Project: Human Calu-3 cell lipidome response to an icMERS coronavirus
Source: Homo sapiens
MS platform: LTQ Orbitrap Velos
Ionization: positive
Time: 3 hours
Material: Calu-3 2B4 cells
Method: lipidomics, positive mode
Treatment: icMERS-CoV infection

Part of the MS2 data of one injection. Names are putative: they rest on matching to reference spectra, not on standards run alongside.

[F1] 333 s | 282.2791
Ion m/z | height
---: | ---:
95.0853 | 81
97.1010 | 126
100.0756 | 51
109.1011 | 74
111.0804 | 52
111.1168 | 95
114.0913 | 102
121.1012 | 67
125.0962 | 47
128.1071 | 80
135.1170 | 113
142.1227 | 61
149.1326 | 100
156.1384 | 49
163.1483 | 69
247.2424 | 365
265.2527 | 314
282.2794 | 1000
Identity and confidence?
[M+H]+ of FA 18:1 amide, C18H35NO; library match, given at the level the spectrum supports. (fatty acid amide).
Peak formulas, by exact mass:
282.2794: precursor
265.2527: C18H33O+
247.2424: C18H31+
156.1384: C9H18NO+
149.1326: C11H17+
142.1227: C8H16NO+
135.1170: C10H15+
128.1071: C7H14NO+
125.0962: C8H13O+
121.1012: C9H13+
114.0913: C6H12NO+
111.1168: C8H15+
111.0804: C7H11O+
109.1011: C8H13+
100.0756: C5H10NO+
97.1010: C7H13+
95.0853: C7H11+

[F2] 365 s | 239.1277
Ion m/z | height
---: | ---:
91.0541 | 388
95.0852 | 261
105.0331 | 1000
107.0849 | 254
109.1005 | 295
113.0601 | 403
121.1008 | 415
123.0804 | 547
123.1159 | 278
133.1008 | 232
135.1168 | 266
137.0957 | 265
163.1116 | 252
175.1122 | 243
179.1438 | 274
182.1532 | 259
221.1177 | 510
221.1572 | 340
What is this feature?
Ion C13H19O4+, likely [M+H]+ of C13H18O4; structure open. Estimated probability 0.89.
Peak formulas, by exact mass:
221.1177: C13H17O3+
175.1122: C12H15O+
163.1116: C11H15O+
137.0957: C9H13O+
135.1168: C10H15+
133.1008: C10H13+
123.1159: C9H15+
123.0804: C8H11O+
121.1008: C9H13+
113.0601: C6H9O2+
109.1005: C8H13+
107.0849: C8H11+
105.0331: C7H5O+
95.0852: C7H11+
91.0541: C7H7+

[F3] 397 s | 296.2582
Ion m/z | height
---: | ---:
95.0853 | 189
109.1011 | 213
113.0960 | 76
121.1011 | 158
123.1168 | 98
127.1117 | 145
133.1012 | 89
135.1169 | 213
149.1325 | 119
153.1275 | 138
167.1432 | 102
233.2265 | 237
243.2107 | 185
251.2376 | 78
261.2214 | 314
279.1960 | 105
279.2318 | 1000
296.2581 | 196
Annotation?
Composition C18H34NO2+; not identified further. Estimated probability 1.00.
Peak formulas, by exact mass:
296.2581: precursor
279.2318: C18H31O2+
261.2214: C18H29O+
251.2376: C17H31O+
243.2107: C18H27+
233.2265: C17H29+
167.1432: C11H19O+
153.1275: C10H17O+
149.1325: C11H17+
135.1169: C10H15+
133.1012: C10H13+
127.1117: C8H15O+
123.1168: C9H15+
121.1011: C9H13+
113.0960: C7H13O+
109.1011: C8H13+
95.0853: C7H11+

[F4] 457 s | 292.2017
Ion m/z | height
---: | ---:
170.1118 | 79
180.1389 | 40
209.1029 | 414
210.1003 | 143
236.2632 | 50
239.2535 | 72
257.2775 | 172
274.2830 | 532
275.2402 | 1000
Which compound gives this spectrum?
Unassigned.

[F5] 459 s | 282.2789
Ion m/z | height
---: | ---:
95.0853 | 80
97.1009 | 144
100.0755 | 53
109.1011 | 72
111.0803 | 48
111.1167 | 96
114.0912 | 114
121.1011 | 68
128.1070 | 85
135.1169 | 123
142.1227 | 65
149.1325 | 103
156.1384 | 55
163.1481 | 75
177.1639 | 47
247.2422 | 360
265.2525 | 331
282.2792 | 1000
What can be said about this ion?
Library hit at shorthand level: FA 18:1 amide | C18H35NO | [M+H]+. (fatty acid amide).
Peak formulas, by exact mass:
282.2792: precursor
265.2525: C18H33O+
247.2422: C18H31+
156.1384: C9H18NO+
149.1325: C11H17+
142.1227: C8H16NO+
135.1169: C10H15+
128.1070: C7H14NO+
121.1011: C9H13+
114.0912: C6H12NO+
111.1167: C8H15+
111.0803: C7H11O+
109.1011: C8H13+
100.0755: C5H10NO+
97.1009: C7H13+
95.0853: C7H11+

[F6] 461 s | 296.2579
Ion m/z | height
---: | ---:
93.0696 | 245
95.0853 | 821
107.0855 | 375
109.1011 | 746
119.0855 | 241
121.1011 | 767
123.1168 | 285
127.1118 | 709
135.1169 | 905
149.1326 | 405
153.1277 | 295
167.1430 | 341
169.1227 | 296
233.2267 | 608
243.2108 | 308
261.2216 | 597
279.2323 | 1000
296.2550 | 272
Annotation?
Composition C18H34NO2+; not identified further. Estimated probability 1.00.
Peak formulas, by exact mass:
296.2550: precursor
279.2323: C18H31O2+
261.2216: C18H29O+
243.2108: C18H27+
233.2267: C17H29+
169.1227: C10H17O2+
167.1430: C11H19O+
153.1277: C10H17O+
149.1326: C11H17+
135.1169: C10H15+
127.1118: C8H15O+
123.1168: C9H15+
121.1011: C9H13+
119.0855: C9H11+
109.1011: C8H13+
107.0855: C8H11+
95.0853: C7H11+
93.0696: C7H9+

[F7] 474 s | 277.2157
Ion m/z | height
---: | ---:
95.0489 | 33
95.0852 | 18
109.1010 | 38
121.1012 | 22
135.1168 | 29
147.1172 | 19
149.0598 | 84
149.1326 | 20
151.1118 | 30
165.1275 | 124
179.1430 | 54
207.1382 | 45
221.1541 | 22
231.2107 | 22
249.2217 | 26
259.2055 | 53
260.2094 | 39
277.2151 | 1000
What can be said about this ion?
Composition C18H29O2+; not identified further. Estimated probability 1.00.
Peak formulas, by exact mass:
277.2151: precursor
259.2055: C18H27O+
249.2217: C17H29O+
231.2107: C17H27+
221.1541: C14H21O2+
207.1382: C13H19O2+
179.1430: C12H19O+
165.1275: C11H17O+
151.1118: C10H15O+
149.1326: C11H17+
149.0598: C9H9O2+
147.1172: C11H15+
135.1168: C10H15+
121.1012: C9H13+
109.1010: C8H13+
95.0852: C7H11+
95.0489: C6H7O+

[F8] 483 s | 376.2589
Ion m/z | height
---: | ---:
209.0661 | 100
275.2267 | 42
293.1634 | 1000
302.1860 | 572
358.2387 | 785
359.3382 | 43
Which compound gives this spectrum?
Unknown.

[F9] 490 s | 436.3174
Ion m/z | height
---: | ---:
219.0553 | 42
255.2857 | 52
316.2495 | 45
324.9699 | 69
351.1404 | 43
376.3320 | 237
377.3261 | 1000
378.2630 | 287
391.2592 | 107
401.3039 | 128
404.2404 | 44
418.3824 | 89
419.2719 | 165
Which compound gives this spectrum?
Not annotated.

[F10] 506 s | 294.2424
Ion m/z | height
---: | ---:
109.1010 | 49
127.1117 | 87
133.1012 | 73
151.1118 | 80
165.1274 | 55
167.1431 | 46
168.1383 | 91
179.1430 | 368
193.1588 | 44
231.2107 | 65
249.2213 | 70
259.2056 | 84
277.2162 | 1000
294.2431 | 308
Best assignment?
Composition C18H32NO2+; not identified further. Estimated probability 1.00.
Peak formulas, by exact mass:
294.2431: precursor
277.2162: C18H29O2+
259.2056: C18H27O+
249.2213: C17H29O+
231.2107: C17H27+
193.1588: C13H21O+
179.1430: C12H19O+
168.1383: C10H18NO+
167.1431: C11H19O+
165.1274: C11H17O+
151.1118: C10H15O+
133.1012: C10H13+
127.1117: C8H15O+
109.1010: C8H13+

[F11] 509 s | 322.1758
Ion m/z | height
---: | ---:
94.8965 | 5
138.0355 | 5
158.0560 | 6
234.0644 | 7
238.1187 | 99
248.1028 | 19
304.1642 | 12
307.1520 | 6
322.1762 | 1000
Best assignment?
Ion C16H24N3O4+, likely [M+H]+ of C16H23N3O4; structure open. Estimated probability 0.84.
Candidates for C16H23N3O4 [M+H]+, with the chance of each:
Cn1cc(C(=O)N2CCOCC2)cc(NC(=O)C(C)(C)C)c1=O: 0.12
CC(C)(C)C(=O)Nc1cc(NC(=O)C(C)(C)C)cc([N+](=O)[O-])c1: 0.05
CC(C)(C)C(=O)Nc1ccc(C(=O)O)c(NC(=O)C(C)(C)C)n1: 0.04
not listed: 0.79
Peak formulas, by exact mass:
322.1762: precursor
304.1642: C16H22N3O3+
248.1028: C12H14N3O3+
238.1187: C11H16N3O3+
158.0560: C5H8N3O3+

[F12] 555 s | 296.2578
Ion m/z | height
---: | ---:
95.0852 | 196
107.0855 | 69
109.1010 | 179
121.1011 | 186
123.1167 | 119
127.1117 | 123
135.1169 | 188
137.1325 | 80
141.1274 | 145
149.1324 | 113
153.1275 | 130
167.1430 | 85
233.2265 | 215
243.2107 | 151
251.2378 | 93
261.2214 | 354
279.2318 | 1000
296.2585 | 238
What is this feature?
Composition C18H34NO2+; not identified further. Estimated probability 1.00.
Peak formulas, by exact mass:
296.2585: precursor
279.2318: C18H31O2+
261.2214: C18H29O+
251.2378: C17H31O+
243.2107: C18H27+
233.2265: C17H29+
167.1430: C11H19O+
153.1275: C10H17O+
149.1324: C11H17+
141.1274: C9H17O+
137.1325: C10H17+
135.1169: C10H15+
127.1117: C8H15O+
123.1167: C9H15+
121.1011: C9H13+
109.1010: C8H13+
107.0855: C8H11+
95.0852: C7H11+

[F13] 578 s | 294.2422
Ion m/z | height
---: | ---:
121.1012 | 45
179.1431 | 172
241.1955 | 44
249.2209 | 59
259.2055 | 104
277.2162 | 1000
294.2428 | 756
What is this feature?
Composition C18H32NO2+; not identified further. Estimated probability 1.00.
Peak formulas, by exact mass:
294.2428: precursor
277.2162: C18H29O2+
259.2055: C18H27O+
249.2209: C17H29O+
241.1955: C18H25+
179.1431: C12H19O+
121.1012: C9H13+

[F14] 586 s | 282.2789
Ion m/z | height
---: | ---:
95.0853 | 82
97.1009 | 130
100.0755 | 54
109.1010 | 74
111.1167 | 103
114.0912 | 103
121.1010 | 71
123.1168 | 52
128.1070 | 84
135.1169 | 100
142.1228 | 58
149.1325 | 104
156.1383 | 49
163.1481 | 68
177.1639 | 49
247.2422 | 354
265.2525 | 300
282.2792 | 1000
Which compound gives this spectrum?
FA 18:1 amide, C18H35NO, [M+H]+ (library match). Belongs to fatty acid amide.
Peak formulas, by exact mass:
282.2792: precursor
265.2525: C18H33O+
247.2422: C18H31+
156.1383: C9H18NO+
149.1325: C11H17+
142.1228: C8H16NO+
135.1169: C10H15+
128.1070: C7H14NO+
123.1168: C9H15+
121.1010: C9H13+
114.0912: C6H12NO+
111.1167: C8H15+
109.1010: C8H13+
100.0755: C5H10NO+
97.1009: C7H13+
95.0853: C7H11+

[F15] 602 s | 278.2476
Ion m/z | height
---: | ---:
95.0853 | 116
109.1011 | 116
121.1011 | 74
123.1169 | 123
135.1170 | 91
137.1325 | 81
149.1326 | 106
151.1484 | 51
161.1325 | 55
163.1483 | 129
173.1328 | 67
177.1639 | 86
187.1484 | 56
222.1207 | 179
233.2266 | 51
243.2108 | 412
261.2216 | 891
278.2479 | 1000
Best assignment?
Composition C18H32NO+; not identified further. Estimated probability 0.99.
Peak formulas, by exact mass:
278.2479: precursor
261.2216: C18H29O+
243.2108: C18H27+
233.2266: C17H29+
177.1639: C13H21+
163.1483: C12H19+
161.1325: C12H17+
151.1484: C11H19+
149.1326: C11H17+
137.1325: C10H17+
135.1170: C10H15+
123.1169: C9H15+
121.1011: C9H13+
109.1011: C8H13+
95.0853: C7H11+

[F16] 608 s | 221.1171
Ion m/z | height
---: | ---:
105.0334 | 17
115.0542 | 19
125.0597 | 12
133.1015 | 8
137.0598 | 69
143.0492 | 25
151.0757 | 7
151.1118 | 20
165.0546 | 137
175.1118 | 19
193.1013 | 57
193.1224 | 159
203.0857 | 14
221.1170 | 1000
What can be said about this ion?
Composition C13H17O3+; not identified further. Estimated probability 0.99.
Peak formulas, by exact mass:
221.1170: precursor
193.1224: C12H17O2+
175.1118: C12H15O+
165.0546: C9H9O3+
151.1118: C10H15O+
151.0757: C9H11O2+
143.0492: C10H7O+
137.0598: C8H9O2+
133.1015: C10H13+
125.0597: C7H9O2+
115.0542: C9H7+
105.0334: C7H5O+

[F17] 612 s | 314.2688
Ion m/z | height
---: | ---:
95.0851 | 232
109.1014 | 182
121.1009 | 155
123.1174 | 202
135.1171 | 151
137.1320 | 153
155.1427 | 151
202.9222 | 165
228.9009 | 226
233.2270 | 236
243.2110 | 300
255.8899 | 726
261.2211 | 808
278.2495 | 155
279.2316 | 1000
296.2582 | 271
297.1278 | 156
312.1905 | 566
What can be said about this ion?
Composition C18H36NO3+; not identified further. Estimated probability 1.00.
Peak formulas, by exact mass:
296.2582: C18H34NO2+
279.2316: C18H31O2+
261.2211: C18H29O+
243.2110: C18H27+
233.2270: C17H29+
155.1427: C10H19O+
137.1320: C10H17+
135.1171: C10H15+
123.1174: C9H15+
121.1009: C9H13+
109.1014: C8H13+
95.0851: C7H11+

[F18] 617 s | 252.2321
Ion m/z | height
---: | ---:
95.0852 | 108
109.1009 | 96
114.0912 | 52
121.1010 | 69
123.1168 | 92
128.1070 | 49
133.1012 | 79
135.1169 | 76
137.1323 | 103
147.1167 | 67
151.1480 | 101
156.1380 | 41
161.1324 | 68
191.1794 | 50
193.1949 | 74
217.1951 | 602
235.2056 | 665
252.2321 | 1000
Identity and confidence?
Composition C16H30NO+; not identified further. Class: Fatty Acyls. Estimated probability 0.98.
Peak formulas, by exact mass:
252.2321: precursor
235.2056: C16H27O+
217.1951: C16H25+
193.1949: C14H25+
191.1794: C14H23+
156.1380: C9H18NO+
151.1480: C11H19+
137.1323: C10H17+
135.1169: C10H15+
133.1012: C10H13+
128.1070: C7H14NO+
123.1168: C9H15+
121.1010: C9H13+
114.0912: C6H12NO+
109.1009: C8H13+
95.0852: C7H11+

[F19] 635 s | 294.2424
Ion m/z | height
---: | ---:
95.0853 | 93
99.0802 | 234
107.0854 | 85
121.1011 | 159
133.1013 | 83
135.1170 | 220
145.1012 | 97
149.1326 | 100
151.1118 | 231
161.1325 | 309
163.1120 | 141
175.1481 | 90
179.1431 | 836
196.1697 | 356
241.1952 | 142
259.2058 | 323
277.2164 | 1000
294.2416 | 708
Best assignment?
Composition C18H32NO2+; not identified further. Estimated probability 0.99.
Peak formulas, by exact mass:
294.2416: precursor
277.2164: C18H29O2+
259.2058: C18H27O+
241.1952: C18H25+
196.1697: C12H22NO+
179.1431: C12H19O+
175.1481: C13H19+
163.1120: C11H15O+
161.1325: C12H17+
151.1118: C10H15O+
149.1326: C11H17+
145.1012: C11H13+
135.1170: C10H15+
133.1013: C10H13+
121.1011: C9H13+
107.0854: C8H11+
99.0802: C6H11O+
95.0853: C7H11+

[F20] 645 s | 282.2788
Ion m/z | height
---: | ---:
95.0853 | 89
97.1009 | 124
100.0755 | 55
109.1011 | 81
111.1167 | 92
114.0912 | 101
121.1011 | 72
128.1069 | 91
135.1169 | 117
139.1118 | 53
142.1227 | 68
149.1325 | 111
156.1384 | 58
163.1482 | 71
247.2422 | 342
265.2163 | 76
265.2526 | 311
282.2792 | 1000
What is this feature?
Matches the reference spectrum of FA 18:1 amide: C18H35NO, ion [M+H]+. Compound class: fatty acid amide.
Peak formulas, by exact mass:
282.2792: precursor
265.2526: C18H33O+
247.2422: C18H31+
156.1384: C9H18NO+
149.1325: C11H17+
142.1227: C8H16NO+
139.1118: C9H15O+
135.1169: C10H15+
128.1069: C7H14NO+
121.1011: C9H13+
114.0912: C6H12NO+
111.1167: C8H15+
109.1011: C8H13+
100.0755: C5H10NO+
97.1009: C7H13+
95.0853: C7H11+

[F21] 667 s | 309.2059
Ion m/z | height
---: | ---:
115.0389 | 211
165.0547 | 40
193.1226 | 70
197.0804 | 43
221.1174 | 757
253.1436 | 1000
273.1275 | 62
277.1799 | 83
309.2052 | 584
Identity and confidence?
Composition C18H29O4+; not identified further. Estimated probability 0.99.
Peak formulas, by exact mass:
309.2052: precursor
277.1799: C17H25O3+
253.1436: C14H21O4+
221.1174: C13H17O3+
197.0804: C10H13O4+
193.1226: C12H17O2+
165.0547: C9H9O3+
115.0389: C5H7O3+

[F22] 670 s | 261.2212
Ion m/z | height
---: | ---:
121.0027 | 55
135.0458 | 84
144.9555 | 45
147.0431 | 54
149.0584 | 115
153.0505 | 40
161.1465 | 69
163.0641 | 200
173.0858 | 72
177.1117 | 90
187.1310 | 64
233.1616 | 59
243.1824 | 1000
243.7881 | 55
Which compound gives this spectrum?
No annotation.

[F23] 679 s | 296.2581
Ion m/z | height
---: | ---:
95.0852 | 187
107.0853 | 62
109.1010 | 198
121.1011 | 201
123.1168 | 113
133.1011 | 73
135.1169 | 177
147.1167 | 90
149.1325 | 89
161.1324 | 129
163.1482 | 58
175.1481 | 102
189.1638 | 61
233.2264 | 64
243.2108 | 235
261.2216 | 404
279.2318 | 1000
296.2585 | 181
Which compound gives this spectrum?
Composition C18H34NO2+; not identified further. Estimated probability 1.00.
Peak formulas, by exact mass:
296.2585: precursor
279.2318: C18H31O2+
261.2216: C18H29O+
243.2108: C18H27+
233.2264: C17H29+
163.1482: C12H19+
161.1324: C12H17+
149.1325: C11H17+
147.1167: C11H15+
135.1169: C10H15+
133.1011: C10H13+
123.1168: C9H15+
121.1011: C9H13+
109.1010: C8H13+
107.0853: C8H11+
95.0852: C7H11+

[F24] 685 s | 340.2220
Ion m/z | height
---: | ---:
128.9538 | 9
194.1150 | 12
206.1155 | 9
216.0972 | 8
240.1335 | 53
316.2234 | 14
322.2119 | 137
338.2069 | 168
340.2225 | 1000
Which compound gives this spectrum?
Best formula C17H29N3O4 as [M+H]+; not identified further.
Peak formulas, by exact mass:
340.2225: precursor
322.2119: C17H28N3O3+
240.1335: C11H18N3O3+
216.0972: C8H14N3O4+

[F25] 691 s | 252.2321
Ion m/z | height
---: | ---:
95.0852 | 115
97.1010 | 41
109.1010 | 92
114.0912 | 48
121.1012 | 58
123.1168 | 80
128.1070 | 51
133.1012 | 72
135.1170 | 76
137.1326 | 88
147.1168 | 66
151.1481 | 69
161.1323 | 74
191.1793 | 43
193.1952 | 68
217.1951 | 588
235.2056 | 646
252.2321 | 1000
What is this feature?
Composition C16H30NO+; not identified further. Class: Fatty Acyls. Estimated probability 0.98.
Peak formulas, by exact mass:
252.2321: precursor
235.2056: C16H27O+
217.1951: C16H25+
193.1952: C14H25+
191.1793: C14H23+
151.1481: C11H19+
137.1326: C10H17+
135.1170: C10H15+
133.1012: C10H13+
128.1070: C7H14NO+
123.1168: C9H15+
121.1012: C9H13+
114.0912: C6H12NO+
109.1010: C8H13+
97.1010: C7H13+
95.0852: C7H11+

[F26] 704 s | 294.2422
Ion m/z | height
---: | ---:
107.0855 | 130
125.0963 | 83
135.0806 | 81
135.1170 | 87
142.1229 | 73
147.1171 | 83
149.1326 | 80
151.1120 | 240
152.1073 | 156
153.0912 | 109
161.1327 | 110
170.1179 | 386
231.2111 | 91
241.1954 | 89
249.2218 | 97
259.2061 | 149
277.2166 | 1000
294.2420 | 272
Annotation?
Composition C18H32NO2+; not identified further. Class: Fatty Acyls. Estimated probability 0.98.
Peak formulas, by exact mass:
294.2420: precursor
277.2166: C18H29O2+
259.2061: C18H27O+
249.2218: C17H29O+
241.1954: C18H25+
231.2111: C17H27+
170.1179: C9H16NO2+
161.1327: C12H17+
153.0912: C9H13O2+
152.1073: C9H14NO+
151.1120: C10H15O+
149.1326: C11H17+
147.1171: C11H15+
142.1229: C8H16NO+
135.1170: C10H15+
135.0806: C9H11O+
125.0963: C8H13O+
107.0855: C8H11+

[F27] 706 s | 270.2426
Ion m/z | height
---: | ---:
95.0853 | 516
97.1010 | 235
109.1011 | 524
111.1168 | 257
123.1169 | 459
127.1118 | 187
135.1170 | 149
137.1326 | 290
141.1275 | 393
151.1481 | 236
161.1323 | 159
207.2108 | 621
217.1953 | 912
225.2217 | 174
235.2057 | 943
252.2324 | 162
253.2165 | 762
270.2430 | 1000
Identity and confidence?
Composition C16H32NO2+; not identified further. Estimated probability 0.99.
Peak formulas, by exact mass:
270.2430: precursor
253.2165: C16H29O2+
252.2324: C16H30NO+
235.2057: C16H27O+
225.2217: C15H29O+
217.1953: C16H25+
207.2108: C15H27+
151.1481: C11H19+
141.1275: C9H17O+
137.1326: C10H17+
135.1170: C10H15+
127.1118: C8H15O+
123.1169: C9H15+
111.1168: C8H15+
109.1011: C8H13+
97.1010: C7H13+
95.0853: C7H11+

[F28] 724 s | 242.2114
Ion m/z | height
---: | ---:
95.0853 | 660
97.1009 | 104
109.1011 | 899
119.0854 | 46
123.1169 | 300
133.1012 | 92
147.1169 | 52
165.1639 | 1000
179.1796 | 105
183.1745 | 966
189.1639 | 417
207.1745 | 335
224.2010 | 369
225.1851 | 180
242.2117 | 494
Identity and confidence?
Composition C14H28NO2+; not identified further. Estimated probability 1.00.
Peak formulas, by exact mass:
242.2117: precursor
225.1851: C14H25O2+
224.2010: C14H26NO+
207.1745: C14H23O+
189.1639: C14H21+
183.1745: C12H23O+
179.1796: C13H23+
165.1639: C12H21+
147.1169: C11H15+
133.1012: C10H13+
123.1169: C9H15+
119.0854: C9H11+
109.1011: C8H13+
97.1009: C7H13+
95.0853: C7H11+

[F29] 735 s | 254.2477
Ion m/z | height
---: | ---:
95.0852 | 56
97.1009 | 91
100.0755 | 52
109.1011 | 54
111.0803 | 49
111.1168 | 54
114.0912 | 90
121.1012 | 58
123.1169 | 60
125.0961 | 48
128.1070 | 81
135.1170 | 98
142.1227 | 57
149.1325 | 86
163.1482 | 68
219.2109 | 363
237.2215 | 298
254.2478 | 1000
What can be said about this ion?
Ion C16H32NO+, likely [M+H]+ of C16H31NO; structure open. Class: Fatty Acyls. Estimated probability 0.91.
Peak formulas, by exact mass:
254.2478: precursor
237.2215: C16H29O+
219.2109: C16H27+
142.1227: C8H16NO+
135.1170: C10H15+
128.1070: C7H14NO+
125.0961: C8H13O+
123.1169: C9H15+
121.1012: C9H13+
114.0912: C6H12NO+
111.1168: C8H15+
111.0803: C7H11O+
109.1011: C8H13+
100.0755: C5H10NO+
97.1009: C7H13+
95.0852: C7H11+
